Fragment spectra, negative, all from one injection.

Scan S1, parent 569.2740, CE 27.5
59.0137 5 C2H3O2-
78.9591 68 O3P-
96.9696 15 H2O4P-
152.9959 66 C3H6O5P-
241.0120 36 C6H10O8P-
253.2172 100 C16H29O2-
269.2125 4 C16H29O3-
315.0496 9
569.2737 91 precursor
Interpretation: LPI 16:1, C25H47O12P, [M-H]-; lysophosphatidylinositol by its class-specific fragments.

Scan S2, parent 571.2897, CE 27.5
78.9590 73 O3P-
96.9696 19 H2O4P-
150.9803 2
152.9960 70 C3H6O5P-
223.0016 2
241.0122 36 C6H10O8P-
255.2332 93 C16H31O2-
315.0492 7 C9H16O10P-
391.2249 4
571.2899 100 precursor
Interpretation: lysophosphatidylinositol; LPI 16:0; C25H49O12P; [M-H]-. Branching and the place of the chain on the backbone are not determined.

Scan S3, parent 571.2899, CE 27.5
78.9590 69 O3P-
96.9696 17 H2O4P-
152.9960 70 C3H6O5P-
223.0017 6 C6H8O7P-
241.0121 31 C6H10O8P-
255.2333 98 C16H31O2-
315.0486 8 C9H16O10P-
391.2284 3
571.2896 100 precursor
Interpretation: [M-H]- of LPI 16:0, C25H49O12P (rule-based lipid annotation). The spectrum gives chain length, not branching or attachment site.

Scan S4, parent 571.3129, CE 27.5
57.0346 3 C3H5O-
59.0139 100 C2H3O2-
71.0138 16 C3H3O2-
73.0295 4 C3H5O2-
83.0138 4 C4H3O2-
85.0294 11 C4H5O2-
89.0245 3 C3H5O3-
99.0087 3 C4H3O3-
101.0244 9 C4H5O3-
111.0088 4
113.0246 10 C5H5O3-
161.0461 3 C6H9O5-
467.3020 21 C26H43O7-
485.3118 10 C26H45O8- (C3H2O3 lost)
527.3243 3
540.7647 2
Interpretation: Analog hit: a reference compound | C=C1C(OC2OC(CO)C(O)C(O)C2O)CC2C(C)(C)C(O)CCC2(C)C1CCC(C)=CCOC(=O)CC(=O)O | [M-H]- | delta +2.0157 | +H2. Likely C29H48O11, observed as [M-H]-. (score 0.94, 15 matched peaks).

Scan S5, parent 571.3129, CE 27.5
59.0139 100 C2H3O2-
71.0139 11 C3H3O2-
73.0294 5 C3H5O2-
85.0294 7 C4H5O2-
101.0243 6 C4H5O3-
113.0243 7 C5H5O3-
467.3025 16 C26H43O7-
485.3111 5 C26H45O8- (C3H2O3 lost)
Interpretation: Level 3: related to the [M-H]- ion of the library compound, C=C1C(OC2OC(CO)C(O)C(O)C2O)CC2C(C)(C)C(O)CCC2(C)C1CCC(C)=CCOC(=O)CC(=O)O, with +H2 (+2.0157 Da). Likely C29H48O11, observed as [M-H]-.

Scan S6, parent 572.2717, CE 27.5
59.0139 18 C2H3O2-
71.0138 6 C3H3O2-
73.0294 2
85.0295 3
89.0244 2
101.0242 3
113.0243 2
130.0873 100 C6H12NO2-
486.2718 5 C24H40NO9- (C3H2O3 lost)
528.2819 65 C26H42NO10- (CO2 lost)
Interpretation: Likely formula C27H43NO12 ([M-H]-, ion C27H42NO12-).

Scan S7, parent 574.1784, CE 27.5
55.0187 3
57.0345 18 C3H5O-
59.0138 8 C2H3O2-
71.0138 5 C3H3O2-
75.0087 2
83.0138 2
84.0215 2
85.0294 100 C4H5O2-
88.0403 4 C3H6NO2-
111.0088 5 C5H3O3-
119.0500 3
129.0194 8 C5H5O4-
146.0822 2
147.0297 9 C5H7O5-
163.0404 4
191.0198 28 C6H7O7-
209.0301 14 C6H9O8-
218.1040 2
355.0674 20 C15H15O10-
Interpretation: Precursor ion composition C24H32NO15-; no structure assigned.

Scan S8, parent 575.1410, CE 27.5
55.0188 7 C3H3O-
57.0346 14 C3H5O-
59.0139 66 C2H3O2-
71.0138 19 C3H3O2-
73.0295 10 C3H5O2-
83.0138 13 C4H3O2-
84.0214 5
85.0295 59 C4H5O2-
89.0244 5 C3H5O3-
99.0451 28 C5H7O2-
101.0242 7 C4H5O3-
109.0656 10 C7H9O-
111.0087 23 C5H3O3-
113.0972 6 C7H13O-
121.0295 100 C7H5O2-
123.0088 6
129.0193 11 C5H5O4-
133.0660 9 C9H9O-
139.0766 14 C8H11O2-
153.0561 12 C8H9O3-
159.1022 9 C8H15O3-
161.0602 10 C10H9O2-
167.0716 15 C9H11O3-
189.0557 17 C11H9O3-
197.0456 21 C9H9O5-
211.0615 6 C10H11O5-
265.0720 15 C13H13O6-
531.2817 39
Interpretation: Likely formula C27H28O14 ([M-H]-, ion C27H27O14-).

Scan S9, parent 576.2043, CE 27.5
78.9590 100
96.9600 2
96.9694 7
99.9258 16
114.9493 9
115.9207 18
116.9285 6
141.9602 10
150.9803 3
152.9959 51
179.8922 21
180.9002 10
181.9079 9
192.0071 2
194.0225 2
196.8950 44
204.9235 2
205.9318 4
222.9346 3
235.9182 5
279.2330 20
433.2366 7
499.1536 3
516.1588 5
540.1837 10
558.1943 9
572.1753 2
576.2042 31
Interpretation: Not annotated.

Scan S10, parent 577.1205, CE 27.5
55.0190 7 C3H3O-
57.0346 20 C3H5O-
59.0140 19 C2H3O2-
83.0139 23 C4H3O2-
85.0295 100 C4H5O2-
91.0191 5
99.0449 5 C5H7O2-
108.0216 8
111.0088 56 C5H3O3-
123.0090 5
123.0452 22 C7H7O2-
124.0165 4
127.0399 9 C6H7O3-
129.0193 34 C5H5O4-
134.0374 28 C8H6O2-•
147.0302 6 C5H7O5-
152.0114 10 C7H4O4-•
167.0350 35 C8H7O4-
178.0266 6
192.0436 5
193.0508 20 C10H9O4-
207.0667 9 C11H11O4-
233.0301 10 C8H9O8-
235.0610 10 C12H11O5-
271.0605 4 C15H11O5-
279.0508 5 C13H11O7-
341.0507 6 C14H13O10-
401.0735 5 C16H17O12-
Interpretation: Likely formula C26H26O15 ([M-H]-, ion C26H25O15-).

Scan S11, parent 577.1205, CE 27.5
55.0189 6 C3H3O-
57.0346 19 C3H5O-
59.0139 10 C2H3O2-
81.0347 8 C5H5O-
83.0140 11 C4H3O2-
84.0218 4
85.0296 100 C4H5O2-
91.0187 5
99.0452 9 C5H7O2-
108.0218 13 C6H4O2-•
111.0087 20 C5H3O3-
117.0347 5 C8H5O-
123.0451 25 C7H7O2-
124.0163 4
127.0400 18 C6H7O3-
129.0195 20 C5H5O4-
134.0373 55 C8H6O2-•
149.0612 6 C9H9O2-
152.0116 10 C7H4O4-•
160.0164 9
167.0350 39 C8H7O4-
171.0300 8 C7H7O5-
175.0400 10 C10H7O3-
178.0271 7
192.0425 5
193.0506 42 C10H9O4-
207.0661 5 C11H11O4-
235.0612 14 C12H11O5-
Interpretation: Likely formula C26H26O15 ([M-H]-, ion C26H25O15-).

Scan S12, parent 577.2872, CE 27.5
55.0189 3
57.0346 7 C3H5O-
59.0139 95 C2H3O2-
71.0138 19 C3H3O2-
73.0295 19 C3H5O2-
81.0347 3
83.0139 8 C4H3O2-
85.0295 23 C4H5O2-
89.0245 7 C3H5O3-
99.0454 3
101.0244 16 C4H5O3-
108.0218 4
111.0087 7 C5H3O3-
113.0246 6 C5H5O3-
123.0453 9 C7H7O2-
127.0404 5 C6H7O3-
129.0192 5 C5H5O4-
129.0916 4
134.0375 12 C8H6O2-•
152.0114 7
167.0351 16 C8H7O4-
193.0506 7 C10H9O4-
311.2232 4
329.2343 10 C18H33O5-
491.2862 7 C24H43O10- (C3H2O3 lost)
533.2974 100 C26H45O11- (CO2 lost)
534.3019 5
577.2838 4 precursor
Interpretation: The ion is C27H45O13-.

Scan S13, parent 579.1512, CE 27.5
57.0345 17 C3H5O-
59.0138 16 C2H3O2-
71.0136 5 C3H3O2-
81.0343 3
83.0138 10 C4H3O2-
85.0292 6 C4H5O2-
107.0138 8
111.0092 4 C5H3O3-
117.0345 5 C8H5O-
125.0243 100 C6H5O3-
149.0244 6 C8H5O3-
151.0036 25
152.0113 7
153.0195 10 C7H5O4-
173.0605 6 C11H9O2-
178.9983 11
201.0557 5 C12H9O3-
215.0709 7 C13H11O3-
225.0562 5 C14H9O3-
241.0500 5 C14H9O4-
243.0662 5 C14H11O4-
259.0611 77 C14H11O5-
269.0456 65 C15H9O5-
287.0563 36 C15H11O6-
331.2497 6
534.2966 5
535.3127 16
579.1522 55 precursor
Interpretation: Likely formula C30H28O12 ([M-H]-, ion C30H27O12-).

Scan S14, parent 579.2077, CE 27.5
57.0346 3
59.0139 19 C2H3O2-
71.0139 6 C3H3O2-
73.0296 5 C3H5O2-
83.0139 4
85.0295 4 C4H5O2-
89.0244 4
99.0088 8 C4H3O3-
101.0243 3
107.0500 3
108.0217 41 C6H4O2-•
113.0245 3
123.0451 20 C7H7O2-
149.0455 3
152.0116 95 C7H4O4-•
161.0972 6 C11H13O-
167.0350 100 C8H7O4-
187.1134 7 C13H15O-
189.0921 5 C12H13O2-
191.0563 2
205.1233 3
223.1356 4
231.1028 2
249.1132 3
267.1236 3
269.0448 3
411.1666 11 C20H27O9-
579.2092 17 precursor
Interpretation: Likely formula C28H36O13 ([M-H]-, ion C28H35O13-).

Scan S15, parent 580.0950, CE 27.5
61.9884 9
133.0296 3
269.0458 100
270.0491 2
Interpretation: Unknown.

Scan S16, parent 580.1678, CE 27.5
71.0138 6 C3H3O2-
85.0295 5 C4H5O2-
88.0404 82 C3H6NO2-
91.0553 5 C7H7-
114.0194 5 C4H4NO3-
115.0036 16 C4H3O4-
129.0191 2
132.0302 100 C4H6NO4-
135.0452 4
164.0720 3
206.0829 5 C11H12NO3-
250.0721 66 C12H12NO5-
Interpretation: Likely formula C26H31NO14 ([M-H]-, ion C26H30NO14-).

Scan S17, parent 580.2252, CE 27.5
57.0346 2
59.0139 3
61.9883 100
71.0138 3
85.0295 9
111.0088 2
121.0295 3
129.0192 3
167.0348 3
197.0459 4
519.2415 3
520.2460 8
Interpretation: Not annotated.

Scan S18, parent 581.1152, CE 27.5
55.0189 8 C3H3O-
57.0345 24 C3H5O-
59.0138 12 C2H3O2-
61.9883 10
81.0345 18 C5H5O-
83.0138 25 C4H3O2-
84.0217 5
85.0294 100 C4H5O2-
91.0188 11
99.0450 21 C5H7O2-
108.0217 14 C6H4O2-•
111.0087 46 C5H3O3-
121.0294 41 C7H5O2-
123.0086 11
123.0451 38 C7H7O2-
127.0400 20 C6H7O3-
129.0193 36 C5H5O4-
138.0324 6
147.0298 5 C5H7O5-
152.0114 23 C7H4O4-•
153.0557 24 C8H9O3-
166.9982 6
167.0349 74 C8H7O4-
171.0296 11 C7H7O5-
182.0221 16 C8H6O5-•
197.0456 53 C9H9O5-
235.0611 8 C12H11O5-
265.0719 7 C13H13O6-
Interpretation: Precursor ion composition C25H25O16-; no structure assigned.

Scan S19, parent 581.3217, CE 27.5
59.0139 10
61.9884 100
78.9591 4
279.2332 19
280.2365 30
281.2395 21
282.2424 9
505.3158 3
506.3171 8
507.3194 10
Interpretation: Unknown.

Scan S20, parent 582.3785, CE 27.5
59.0139 17
78.9590 18 O3P-
152.9958 2 C3H6O5P-
168.0427 4 C4H11NO4P-
224.0694 7 C7H15NO5P-
283.2644 100 C18H35O2-
508.3412 55 C25H51NO7P- (C3H6O2 lost)
Interpretation: C26H54NO7P, seen as [M+CH3COO]-: LPC 18:0. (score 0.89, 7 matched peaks).

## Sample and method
Source given for the study: Glycine max
MS platform: Q Exactive
Project: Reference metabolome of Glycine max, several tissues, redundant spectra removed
